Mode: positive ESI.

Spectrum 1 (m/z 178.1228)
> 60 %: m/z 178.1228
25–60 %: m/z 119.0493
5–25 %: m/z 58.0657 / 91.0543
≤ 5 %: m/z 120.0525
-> Composition C11H16NO+; not identified further. Likely class: Benzene and substituted derivatives. Confidence 1.00. Elutes at 4.0 min.
Peak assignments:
178.1228 = C11H16NO+ precursor
119.0493 = C8H7O+
91.0543 = C7H7+
58.0657 = C3H8N+
Possible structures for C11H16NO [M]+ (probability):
34% (3-formylphenyl)methyl-trimethylazanium, C[N+](C)(C)Cc1cccc(C=O)c1
27% (2-formylphenyl)methyl-trimethylazanium, C[N+](C)(C)Cc1ccccc1C=O
16% trimethyl(phenacyl)azanium, C[N+](C)(C)CC(=O)c1ccccc1
4% (4-formylphenyl)methyl-trimethylazanium, C[N+](C)(C)Cc1ccc(C=O)cc1
19% something else

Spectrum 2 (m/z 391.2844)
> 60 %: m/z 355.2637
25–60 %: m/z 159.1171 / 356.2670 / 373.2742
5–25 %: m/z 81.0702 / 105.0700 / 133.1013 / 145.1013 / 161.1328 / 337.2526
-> Composition C24H39O4+; not identified further. Likely class: Steroids and steroid derivatives. Confidence 1.00. Elutes at 4.0 min.
Peak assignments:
373.2742 = C24H37O3+
355.2637 = C24H35O2+
337.2526 = C24H33O+
161.1328 = C12H17+
159.1171 = C12H15+
145.1013 = C11H13+
133.1013 = C10H13+
105.0700 = C8H9+
81.0702 = C6H9+

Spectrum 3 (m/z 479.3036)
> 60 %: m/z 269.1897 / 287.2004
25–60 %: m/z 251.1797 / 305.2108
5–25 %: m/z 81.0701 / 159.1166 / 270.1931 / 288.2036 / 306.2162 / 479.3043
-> C27H43O7+; most likely C27H42O7 as [M+H]+. No structure assigned. Likely class: Steroids and steroid derivatives. Confidence 0.93. Elutes at 4.1 min.
Peak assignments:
479.3043 = C27H43O7+ precursor
305.2108 = C19H29O3+
287.2004 = C19H27O2+
269.1897 = C19H25O+
251.1797 = C19H23+
159.1166 = C12H15+
81.0701 = C6H9+

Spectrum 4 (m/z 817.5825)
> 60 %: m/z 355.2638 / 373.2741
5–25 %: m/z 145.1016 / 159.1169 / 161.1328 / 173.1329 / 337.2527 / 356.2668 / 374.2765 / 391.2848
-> Composition C48H81O10+; not identified further. Likely class: Steroids and steroid derivatives. Confidence 1.00. Elutes at 4.1 min.
Peak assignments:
391.2848 = C24H39O4+
373.2741 = C24H37O3+
355.2638 = C24H35O2+
337.2527 = C24H33O+
173.1329 = C13H17+
161.1328 = C12H17+
159.1169 = C12H15+
145.1016 = C11H13+
Possible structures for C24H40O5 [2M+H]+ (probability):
30% Muricholic acid, CC(CCC(=O)O)C1CCC2C3C(O)C(O)C4CC(O)CCC4(C)C3CCC12C
70% something else

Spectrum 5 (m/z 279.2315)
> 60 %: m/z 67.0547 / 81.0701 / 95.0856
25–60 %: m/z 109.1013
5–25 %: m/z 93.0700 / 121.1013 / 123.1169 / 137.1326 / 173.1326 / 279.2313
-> Composition C18H31O2+; not identified further. Likely class: Fatty Acyls. Confidence 1.00. Elutes at 4.2 min.
Peak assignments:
279.2313 = C18H31O2+ precursor
137.1326 = C10H17+
123.1169 = C9H15+
121.1013 = C9H13+
109.1013 = C8H13+
95.0856 = C7H11+
93.0700 = C7H9+
81.0701 = C6H9+
67.0547 = C5H7+

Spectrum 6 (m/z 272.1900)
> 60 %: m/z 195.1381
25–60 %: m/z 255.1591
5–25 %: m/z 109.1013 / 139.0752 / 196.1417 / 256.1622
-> Not annotated. Elutes at 4.2 min.

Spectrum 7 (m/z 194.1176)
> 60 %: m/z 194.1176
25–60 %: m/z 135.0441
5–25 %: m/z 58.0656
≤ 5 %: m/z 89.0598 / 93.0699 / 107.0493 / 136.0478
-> Composition C11H16NO2+; not identified further. Confidence 1.00. Elutes at 4.2 min.
Peak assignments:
194.1176 = C11H16NO2+ precursor
135.0441 = C8H7O2+
107.0493 = C7H7O+
93.0699 = C7H9+
58.0656 = C3H8N+
Possible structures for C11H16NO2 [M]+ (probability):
15% (4-carboxyphenyl)methyl-trimethylazanium, C[N+](C)(C)Cc1ccc(C(=O)O)cc1
85% something else

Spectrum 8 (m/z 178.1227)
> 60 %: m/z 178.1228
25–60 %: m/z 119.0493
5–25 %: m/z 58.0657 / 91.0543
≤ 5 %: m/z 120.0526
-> Composition C11H16NO+; not identified further. Likely class: Benzene and substituted derivatives. Confidence 1.00. Elutes at 4.2 min.
Peak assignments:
178.1228 = C11H16NO+ precursor
119.0493 = C8H7O+
91.0543 = C7H7+
58.0657 = C3H8N+
Possible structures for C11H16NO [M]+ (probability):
34% (3-formylphenyl)methyl-trimethylazanium, C[N+](C)(C)Cc1cccc(C=O)c1
27% (2-formylphenyl)methyl-trimethylazanium, C[N+](C)(C)Cc1ccccc1C=O
16% trimethyl(phenacyl)azanium, C[N+](C)(C)CC(=O)c1ccccc1
4% (4-formylphenyl)methyl-trimethylazanium, C[N+](C)(C)Cc1ccc(C=O)cc1
19% something else

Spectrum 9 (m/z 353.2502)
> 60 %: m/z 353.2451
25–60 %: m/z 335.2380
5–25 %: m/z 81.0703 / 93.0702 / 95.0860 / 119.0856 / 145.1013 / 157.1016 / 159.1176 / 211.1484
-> Composition C24H33O2+; not identified further. Likely class: Steroids and steroid derivatives. Confidence 0.99. Elutes at 4.3 min.
Peak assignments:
353.2451 = C24H33O2+ precursor
335.2380 = C24H31O+
211.1484 = C16H19+
159.1176 = C12H15+
157.1016 = C12H13+
145.1013 = C11H13+
119.0856 = C9H11+
95.0860 = C7H11+
93.0702 = C7H9+
81.0703 = C6H9+

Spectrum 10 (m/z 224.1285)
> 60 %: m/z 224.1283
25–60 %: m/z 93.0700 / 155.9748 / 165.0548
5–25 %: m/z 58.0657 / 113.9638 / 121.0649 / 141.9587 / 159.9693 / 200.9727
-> Composition C12H18NO3+; not identified further. Confidence 0.99. Elutes at 4.3 min.
Peak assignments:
224.1283 = C12H18NO3+ precursor
165.0548 = C9H9O3+
121.0649 = C8H9O+
93.0700 = C7H9+
58.0657 = C3H8N+

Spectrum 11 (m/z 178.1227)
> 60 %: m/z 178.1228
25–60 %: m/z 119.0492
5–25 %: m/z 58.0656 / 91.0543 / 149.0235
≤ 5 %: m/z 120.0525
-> Composition C11H16NO+; not identified further. Likely class: Benzene and substituted derivatives. Confidence 1.00. Elutes at 4.4 min.
Peak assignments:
178.1228 = C11H16NO+ precursor
119.0492 = C8H7O+
91.0543 = C7H7+
58.0656 = C3H8N+
Possible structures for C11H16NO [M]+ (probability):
34% (3-formylphenyl)methyl-trimethylazanium, C[N+](C)(C)Cc1cccc(C=O)c1
27% (2-formylphenyl)methyl-trimethylazanium, C[N+](C)(C)Cc1ccccc1C=O
16% trimethyl(phenacyl)azanium, C[N+](C)(C)CC(=O)c1ccccc1
4% (4-formylphenyl)methyl-trimethylazanium, C[N+](C)(C)Cc1ccc(C=O)cc1
19% something else

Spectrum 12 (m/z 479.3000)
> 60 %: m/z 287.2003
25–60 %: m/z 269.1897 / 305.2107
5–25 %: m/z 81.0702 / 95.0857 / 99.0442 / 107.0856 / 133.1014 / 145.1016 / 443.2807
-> C27H43O7+; most likely C27H42O7 as [M+H]+. No structure assigned. Likely class: Steroids and steroid derivatives. Confidence 0.96. Elutes at 4.5 min.
Peak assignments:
443.2807 = C27H39O5+
305.2107 = C19H29O3+
287.2003 = C19H27O2+
269.1897 = C19H25O+
145.1016 = C11H13+
133.1014 = C10H13+
107.0856 = C8H11+
99.0442 = C5H7O2+
95.0857 = C7H11+
81.0702 = C6H9+

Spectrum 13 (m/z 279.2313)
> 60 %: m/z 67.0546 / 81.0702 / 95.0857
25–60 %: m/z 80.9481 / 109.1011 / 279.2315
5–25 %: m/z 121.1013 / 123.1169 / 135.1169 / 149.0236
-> Composition C18H31O2+; not identified further. Likely class: Fatty Acyls. Confidence 1.00. Elutes at 4.5 min.
Peak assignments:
279.2315 = C18H31O2+ precursor
135.1169 = C10H15+
123.1169 = C9H15+
121.1013 = C9H13+
109.1011 = C8H13+
95.0857 = C7H11+
81.0702 = C6H9+
67.0546 = C5H7+

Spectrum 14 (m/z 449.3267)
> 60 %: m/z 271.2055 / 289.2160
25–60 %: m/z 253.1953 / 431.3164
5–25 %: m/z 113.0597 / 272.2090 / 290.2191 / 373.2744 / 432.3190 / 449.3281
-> C27H45O5+; most likely C27H44O5 as [M+H]+. No structure assigned. Likely class: Steroids and steroid derivatives. Confidence 0.99. Elutes at 4.5 min.
Peak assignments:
449.3281 = C27H45O5+ precursor
431.3164 = C27H43O4+
373.2744 = C24H37O3+
289.2160 = C19H29O2+
271.2055 = C19H27O+
113.0597 = C6H9O2+

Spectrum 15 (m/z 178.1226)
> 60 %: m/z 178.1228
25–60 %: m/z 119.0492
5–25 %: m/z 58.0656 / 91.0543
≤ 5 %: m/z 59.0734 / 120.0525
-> Composition C11H16NO+; not identified further. Likely class: Benzene and substituted derivatives. Confidence 1.00. Elutes at 4.6 min.
Peak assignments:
178.1228 = C11H16NO+ precursor
119.0492 = C8H7O+
91.0543 = C7H7+
58.0656 = C3H8N+
Possible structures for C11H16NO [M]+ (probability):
34% (3-formylphenyl)methyl-trimethylazanium, C[N+](C)(C)Cc1cccc(C=O)c1
27% (2-formylphenyl)methyl-trimethylazanium, C[N+](C)(C)Cc1ccccc1C=O
16% trimethyl(phenacyl)azanium, C[N+](C)(C)CC(=O)c1ccccc1
4% (4-formylphenyl)methyl-trimethylazanium, C[N+](C)(C)Cc1ccc(C=O)cc1
19% something else

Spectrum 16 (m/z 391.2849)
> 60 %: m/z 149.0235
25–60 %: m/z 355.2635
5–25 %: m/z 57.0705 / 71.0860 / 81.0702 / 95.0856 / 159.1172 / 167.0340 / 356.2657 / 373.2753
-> Composition C24H39O4+; not identified further. Likely class: Steroids and steroid derivatives. Confidence 1.00. Elutes at 4.6 min.
Peak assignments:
373.2753 = C24H37O3+
355.2635 = C24H35O2+
167.0340 = C8H7O4+
159.1172 = C12H15+
149.0235 = C8H5O3+
95.0856 = C7H11+
81.0702 = C6H9+
71.0860 = C5H11+
57.0705 = C4H9+

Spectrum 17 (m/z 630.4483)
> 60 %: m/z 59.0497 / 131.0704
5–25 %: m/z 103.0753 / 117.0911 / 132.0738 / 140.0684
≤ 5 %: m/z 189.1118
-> No annotation. Elutes at 4.6 min.

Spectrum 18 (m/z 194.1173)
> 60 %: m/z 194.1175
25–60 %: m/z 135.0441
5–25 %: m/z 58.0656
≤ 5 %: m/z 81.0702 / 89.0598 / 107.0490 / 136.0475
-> Composition C11H16NO2+; not identified further. Confidence 1.00. Elutes at 4.7 min.
Peak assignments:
194.1175 = C11H16NO2+ precursor
135.0441 = C8H7O2+
107.0490 = C7H7O+
81.0702 = C6H9+
58.0656 = C3H8N+
Possible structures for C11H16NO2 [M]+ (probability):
30% (4-carboxyphenyl)methyl-trimethylazanium, C[N+](C)(C)Cc1ccc(C(=O)O)cc1
70% something else

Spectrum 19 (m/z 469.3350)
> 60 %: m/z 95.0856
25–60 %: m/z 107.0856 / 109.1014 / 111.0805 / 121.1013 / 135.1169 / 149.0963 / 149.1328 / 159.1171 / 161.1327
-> Composition C30H45O4+; not identified further. Likely class: Prenol lipids. Confidence 1.00. Elutes at 4.7 min.
Peak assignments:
161.1327 = C12H17+
159.1171 = C12H15+
149.1328 = C11H17+
149.0963 = C10H13O+
135.1169 = C10H15+
121.1013 = C9H13+
111.0805 = C7H11O+
109.1014 = C8H13+
107.0856 = C8H11+
95.0856 = C7H11+

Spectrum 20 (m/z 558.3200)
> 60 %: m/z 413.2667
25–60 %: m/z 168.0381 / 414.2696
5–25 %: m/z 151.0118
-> Unassigned. Elutes at 4.7 min.

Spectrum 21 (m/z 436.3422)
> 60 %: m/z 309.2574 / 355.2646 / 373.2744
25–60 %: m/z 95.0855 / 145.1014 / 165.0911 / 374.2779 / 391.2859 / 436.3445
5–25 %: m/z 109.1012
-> Composition C26H46NO4+; not identified further. Likely class: Steroids and steroid derivatives. Confidence 0.91. Elutes at 4.7 min.
Peak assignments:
436.3445 = C26H46NO4+ precursor
391.2859 = C24H39O4+
373.2744 = C24H37O3+
355.2646 = C24H35O2+
309.2574 = C23H33+
165.0911 = C10H13O2+
145.1014 = C11H13+
109.1012 = C8H13+
95.0855 = C7H11+

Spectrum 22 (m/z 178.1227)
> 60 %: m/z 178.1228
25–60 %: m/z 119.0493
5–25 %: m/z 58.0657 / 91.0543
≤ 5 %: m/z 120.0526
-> Composition C11H16NO+; not identified further. Likely class: Benzene and substituted derivatives. Confidence 1.00. Elutes at 4.7 min.
Peak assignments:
178.1228 = C11H16NO+ precursor
119.0493 = C8H7O+
91.0543 = C7H7+
58.0657 = C3H8N+
Possible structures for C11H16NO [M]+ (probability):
34% (3-formylphenyl)methyl-trimethylazanium, C[N+](C)(C)Cc1cccc(C=O)c1
27% (2-formylphenyl)methyl-trimethylazanium, C[N+](C)(C)Cc1ccccc1C=O
16% trimethyl(phenacyl)azanium, C[N+](C)(C)CC(=O)c1ccccc1
4% (4-formylphenyl)methyl-trimethylazanium, C[N+](C)(C)Cc1ccc(C=O)cc1
19% something else

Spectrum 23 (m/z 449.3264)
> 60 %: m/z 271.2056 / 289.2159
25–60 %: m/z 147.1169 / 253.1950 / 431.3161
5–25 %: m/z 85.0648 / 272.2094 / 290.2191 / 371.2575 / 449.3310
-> C27H45O5+; most likely C27H44O5 as [M+H]+. No structure assigned. Likely class: Steroids and steroid derivatives. Confidence 0.98. Elutes at 4.8 min.
Peak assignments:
449.3310 = C27H45O5+ precursor
431.3161 = C27H43O4+
371.2575 = C24H35O3+
289.2159 = C19H29O2+
271.2056 = C19H27O+
147.1169 = C11H15+
85.0648 = C5H9O+

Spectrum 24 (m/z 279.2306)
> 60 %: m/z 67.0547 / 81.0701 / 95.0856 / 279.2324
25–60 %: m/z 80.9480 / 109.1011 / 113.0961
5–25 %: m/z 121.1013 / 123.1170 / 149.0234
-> Composition C18H31O2+; not identified further. Likely class: Fatty Acyls. Confidence 1.00. Elutes at 4.8 min.
Peak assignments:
279.2324 = C18H31O2+ precursor
123.1170 = C9H15+
121.1013 = C9H13+
113.0961 = C7H13O+
109.1011 = C8H13+
95.0856 = C7H11+
81.0701 = C6H9+
67.0547 = C5H7+

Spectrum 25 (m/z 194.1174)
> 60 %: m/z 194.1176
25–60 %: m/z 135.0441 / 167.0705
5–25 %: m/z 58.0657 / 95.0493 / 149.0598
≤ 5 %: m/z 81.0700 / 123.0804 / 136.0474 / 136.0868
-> Composition C11H16NO2+; not identified further. Confidence 0.97. Elutes at 4.9 min.
Peak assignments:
194.1176 = C11H16NO2+ precursor
149.0598 = C9H9O2+
135.0441 = C8H7O2+
123.0804 = C8H11O+
95.0493 = C6H7O+
81.0700 = C6H9+
58.0657 = C3H8N+

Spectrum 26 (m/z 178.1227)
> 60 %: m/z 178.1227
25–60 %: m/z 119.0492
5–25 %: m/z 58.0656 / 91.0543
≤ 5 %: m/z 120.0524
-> Composition C11H16NO+; not identified further. Likely class: Benzene and substituted derivatives. Confidence 1.00. Elutes at 4.9 min.
Peak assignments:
178.1227 = C11H16NO+ precursor
119.0492 = C8H7O+
91.0543 = C7H7+
58.0656 = C3H8N+
Possible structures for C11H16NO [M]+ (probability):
34% (3-formylphenyl)methyl-trimethylazanium, C[N+](C)(C)Cc1cccc(C=O)c1
27% (2-formylphenyl)methyl-trimethylazanium, C[N+](C)(C)Cc1ccccc1C=O
16% trimethyl(phenacyl)azanium, C[N+](C)(C)CC(=O)c1ccccc1
4% (4-formylphenyl)methyl-trimethylazanium, C[N+](C)(C)Cc1ccc(C=O)cc1
19% something else

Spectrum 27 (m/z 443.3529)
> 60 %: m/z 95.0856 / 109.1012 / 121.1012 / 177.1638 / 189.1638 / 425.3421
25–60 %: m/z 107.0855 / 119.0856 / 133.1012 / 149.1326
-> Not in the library, but it fragments like 22-Hydoxy-2-hopen-1-one (CC(C)(O)C1CCC2(C)C1CCC1(C)C2CCC2C3(C)C(=O)C=CC(C)(C)C3CCC21C) offset by +1.9793 = +O -CH2. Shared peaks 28, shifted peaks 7. So [M+H]+ of C29H46O3. The link is tentative. Elutes at 4.9 min.
Peak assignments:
425.3421 = C29H45O2+
189.1638 = C14H21+
177.1638 = C13H21+
149.1326 = C11H17+
133.1012 = C10H13+
121.1012 = C9H13+
119.0856 = C9H11+
109.1012 = C8H13+
107.0855 = C8H11+
95.0856 = C7H11+

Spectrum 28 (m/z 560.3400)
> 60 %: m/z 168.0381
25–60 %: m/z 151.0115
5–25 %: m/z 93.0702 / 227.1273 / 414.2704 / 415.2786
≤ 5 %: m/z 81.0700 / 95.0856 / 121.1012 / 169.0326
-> No confident match or formula. Elutes at 5.0 min.

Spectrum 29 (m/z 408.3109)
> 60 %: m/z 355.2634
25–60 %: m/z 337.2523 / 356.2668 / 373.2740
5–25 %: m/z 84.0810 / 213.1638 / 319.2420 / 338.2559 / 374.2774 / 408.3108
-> Composition C24H42NO4+; not identified further. Likely class: Steroids and steroid derivatives. Confidence 1.00. Elutes at 5.0 min.
Peak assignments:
408.3108 = C24H42NO4+ precursor
373.2740 = C24H37O3+
355.2634 = C24H35O2+
337.2523 = C24H33O+
319.2420 = C24H31+
213.1638 = C16H21+

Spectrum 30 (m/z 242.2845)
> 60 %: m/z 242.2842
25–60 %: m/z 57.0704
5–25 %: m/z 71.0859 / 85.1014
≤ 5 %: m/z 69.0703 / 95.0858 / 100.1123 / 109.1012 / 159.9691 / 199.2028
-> Composition C16H36N+; not identified further. Likely class: Organonitrogen compounds. Confidence 1.00. Elutes at 5.0 min.
Peak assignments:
242.2842 = C16H36N+ precursor
100.1123 = C6H14N+
85.1014 = C6H13+
71.0859 = C5H11+
69.0703 = C5H9+
57.0704 = C4H9+

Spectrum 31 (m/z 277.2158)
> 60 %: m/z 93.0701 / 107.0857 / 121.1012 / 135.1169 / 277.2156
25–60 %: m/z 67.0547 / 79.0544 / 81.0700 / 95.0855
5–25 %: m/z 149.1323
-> Composition C18H29O2+; not identified further. Likely class: Fatty Acyls. Confidence 1.00. Elutes at 5.0 min.
Peak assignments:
277.2156 = C18H29O2+ precursor
149.1323 = C11H17+
135.1169 = C10H15+
121.1012 = C9H13+
107.0857 = C8H11+
95.0855 = C7H11+
93.0701 = C7H9+
81.0700 = C6H9+
79.0544 = C6H7+
67.0547 = C5H7+

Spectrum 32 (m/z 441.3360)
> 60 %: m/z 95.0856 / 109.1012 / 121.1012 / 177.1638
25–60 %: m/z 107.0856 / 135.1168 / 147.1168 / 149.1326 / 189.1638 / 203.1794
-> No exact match. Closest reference: Obeticholic acid, CCC1C(O)C2C3CCC(C(C)CCC(=O)O)C3(C)CCC2C2(C)CCC(O)CC12 ([M+H-2H2O]+ 385.3101), shifted by +56.0262 (+C3H4O). (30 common, 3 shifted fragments) Ion formula C29H45O3+. The formula is firmer than the structure. Elutes at 5.0 min.
Peak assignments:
203.1794 = C15H23+
189.1638 = C14H21+
177.1638 = C13H21+
149.1326 = C11H17+
147.1168 = C11H15+
135.1168 = C10H15+
121.1012 = C9H13+
109.1012 = C8H13+
107.0856 = C8H11+
95.0856 = C7H11+

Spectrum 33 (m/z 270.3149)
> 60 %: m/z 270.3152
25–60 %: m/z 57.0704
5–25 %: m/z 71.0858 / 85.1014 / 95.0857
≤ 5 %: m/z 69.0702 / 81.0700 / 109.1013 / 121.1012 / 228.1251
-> Composition C18H40N+; not identified further. Likely class: Organonitrogen compounds. Possibly formed in the source. Confidence 1.00. Elutes at 5.1 min.
Peak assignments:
270.3152 = C18H40N+ precursor
85.1014 = C6H13+
71.0858 = C5H11+
69.0702 = C5H9+
57.0704 = C4H9+

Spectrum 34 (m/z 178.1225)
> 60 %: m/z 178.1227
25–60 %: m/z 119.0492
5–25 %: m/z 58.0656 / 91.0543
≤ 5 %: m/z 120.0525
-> Composition C11H16NO+; not identified further. Likely class: Benzene and substituted derivatives. Confidence 1.00. Elutes at 5.1 min.
Peak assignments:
178.1227 = C11H16NO+ precursor
119.0492 = C8H7O+
91.0543 = C7H7+
58.0656 = C3H8N+
Possible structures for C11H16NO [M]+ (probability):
34% (3-formylphenyl)methyl-trimethylazanium, C[N+](C)(C)Cc1cccc(C=O)c1
27% (2-formylphenyl)methyl-trimethylazanium, C[N+](C)(C)Cc1ccccc1C=O
16% trimethyl(phenacyl)azanium, C[N+](C)(C)CC(=O)c1ccccc1
4% (4-formylphenyl)methyl-trimethylazanium, C[N+](C)(C)Cc1ccc(C=O)cc1
19% something else

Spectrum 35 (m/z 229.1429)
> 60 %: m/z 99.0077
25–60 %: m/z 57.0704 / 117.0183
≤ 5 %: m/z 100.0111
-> C12H21O4+; most likely C12H20O4 as [M+H]+. No structure assigned. Likely class: Fatty Acyls. Confidence 0.99. Elutes at 5.1 min.
Peak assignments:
117.0183 = C4H5O4+
99.0077 = C4H3O3+
57.0704 = C4H9+
Possible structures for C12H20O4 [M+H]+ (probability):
30% bis(2-methylpropyl) (E)-but-2-enedioate, CC(C)COC(=O)C=CC(=O)OCC(C)C
29% Dibutyl maleate, CCCCOC(=O)C=CC(=O)OCCCC
5% bis(2-methylpropyl) 2-methylidenepropanedioate, C=C(C(=O)OCC(C)C)C(=O)OCC(C)C
36% something else

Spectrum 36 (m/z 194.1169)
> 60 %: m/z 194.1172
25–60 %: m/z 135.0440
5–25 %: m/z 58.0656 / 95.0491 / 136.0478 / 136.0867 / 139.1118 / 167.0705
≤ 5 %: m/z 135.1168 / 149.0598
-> Composition C11H16NO2+; not identified further. Confidence 0.97. Elutes at 5.2 min.
Peak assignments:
194.1172 = C11H16NO2+ precursor
149.0598 = C9H9O2+
139.1118 = C9H15O+
135.1168 = C10H15+
135.0440 = C8H7O2+
95.0491 = C6H7O+
58.0656 = C3H8N+

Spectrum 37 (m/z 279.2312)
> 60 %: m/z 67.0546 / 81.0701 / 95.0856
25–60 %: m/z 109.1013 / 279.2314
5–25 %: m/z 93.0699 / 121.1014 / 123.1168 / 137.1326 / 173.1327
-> Composition C18H31O2+; not identified further. Likely class: Fatty Acyls. Confidence 1.00. Elutes at 5.2 min.
Peak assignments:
279.2314 = C18H31O2+ precursor
137.1326 = C10H17+
123.1168 = C9H15+
121.1014 = C9H13+
109.1013 = C8H13+
95.0856 = C7H11+
93.0699 = C7H9+
81.0701 = C6H9+
67.0546 = C5H7+

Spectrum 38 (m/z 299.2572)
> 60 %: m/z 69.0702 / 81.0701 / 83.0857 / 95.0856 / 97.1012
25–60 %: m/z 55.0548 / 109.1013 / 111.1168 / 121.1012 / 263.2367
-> Composition C18H35O3+; not identified further. Confidence 1.00. Elutes at 5.2 min.
Peak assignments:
263.2367 = C18H31O+
121.1012 = C9H13+
111.1168 = C8H15+
109.1013 = C8H13+
97.1012 = C7H13+
95.0856 = C7H11+
83.0857 = C6H11+
81.0701 = C6H9+
69.0702 = C5H9+
55.0548 = C4H7+

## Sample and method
Sample origin: Mus musculus
Instrument: Q Exactive
Preparation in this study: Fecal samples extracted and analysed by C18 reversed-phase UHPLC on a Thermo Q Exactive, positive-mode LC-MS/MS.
Method: C18 RP UHPLC, Q Exactive, positive mode
Strain: C57BL/6N
Material: feces
Medium: regular chow diet
Latitude and longitude as deposited: 42.06 N, 87.67 W
Time: day 4 of sleep disruption
Treatment: sleep disruption
Data set: ONR MouseStudy
MassIVE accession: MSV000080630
